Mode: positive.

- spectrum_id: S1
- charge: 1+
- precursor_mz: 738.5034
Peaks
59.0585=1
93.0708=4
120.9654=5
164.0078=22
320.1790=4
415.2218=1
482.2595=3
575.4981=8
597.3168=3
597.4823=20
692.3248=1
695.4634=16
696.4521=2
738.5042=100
Ion C39H74NNaO8P+, likely [M+Na]+ of C39H74NO8P; structure open. Class: Glycerophospholipids. (p = 0.91). RT 911 s.
Annotated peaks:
  164.0078 C2H8NNaO4P+
  575.4981 C35H68NaO4+
  597.4823 C37H66NaO4+
  738.5042 C39H74NNaO8P+ precursor

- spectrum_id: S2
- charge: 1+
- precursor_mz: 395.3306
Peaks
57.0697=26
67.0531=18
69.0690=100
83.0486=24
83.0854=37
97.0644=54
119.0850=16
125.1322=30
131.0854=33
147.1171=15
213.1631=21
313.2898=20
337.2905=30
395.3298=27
Tentative composition C28H43O+. (p = 0.51). RT 918 s.
Annotated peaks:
  57.0697 C4H9+
  67.0531 C5H7+
  69.0690 C5H9+
  83.0486 C5H7O+
  83.0854 C6H11+
  97.0644 C6H9O+
  119.0850 C9H11+
  125.1322 C9H17+
  131.0854 C10H11+
  147.1171 C11H15+
  213.1631 C16H21+
  395.3298 C28H43O+ precursor

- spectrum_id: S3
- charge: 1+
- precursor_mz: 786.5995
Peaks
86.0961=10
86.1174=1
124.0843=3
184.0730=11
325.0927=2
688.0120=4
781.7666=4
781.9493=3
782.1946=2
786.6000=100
Level 3: PC 36:2 | C44H84NO8P | [M+H]+. Sum composition; the individual chains are not resolved. RT 937 s.
Annotated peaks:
  86.0961 C5H12N+
  184.0730 C5H15NO4P+
  786.6000 C44H85NO8P+ precursor

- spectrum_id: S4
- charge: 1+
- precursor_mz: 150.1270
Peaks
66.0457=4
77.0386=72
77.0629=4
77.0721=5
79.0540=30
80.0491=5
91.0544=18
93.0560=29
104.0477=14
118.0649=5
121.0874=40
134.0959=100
The ion is C10H16N+. (p = 1.00). RT 1070 s.
Annotated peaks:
  77.0386 C6H5+
  79.0540 C6H7+
  80.0491 C5H6N+
  91.0544 C7H7+
  121.0874 C8H11N+•
  134.0959 C9H12N+

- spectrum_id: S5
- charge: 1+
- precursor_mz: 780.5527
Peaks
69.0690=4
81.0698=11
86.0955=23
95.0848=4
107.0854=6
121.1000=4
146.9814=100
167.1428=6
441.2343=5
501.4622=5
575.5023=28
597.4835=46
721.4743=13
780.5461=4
Ion C42H80NNaO8P+, likely [M+Na]+ of C42H80NO8P; structure open. Class: Glycerophospholipids. (p = 0.95). RT 911 s.
Annotated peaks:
  69.0690 C5H9+
  81.0698 C6H9+
  86.0955 C5H12N+
  107.0854 C8H11+
  121.1000 C9H13+
  146.9814 C2H5NaO4P+
  167.1428 C11H19O+
  501.4622 C32H62NaO2+
  575.5023 C37H67O4+
  721.4743 C39H71NaO8P+
  780.5461 C42H80NNaO8P+ precursor

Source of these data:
Organism: Aspergillus section Flavi
Instrument: Agilent Quadrupole Time-of-Flight LC/MS
Extract: isopropanol:ethyl acetate (1:3) with 1% formic acid
Medium: Czapek yeast agar (CYA)
Time: 7 days
Material: agar culture plugs
Title: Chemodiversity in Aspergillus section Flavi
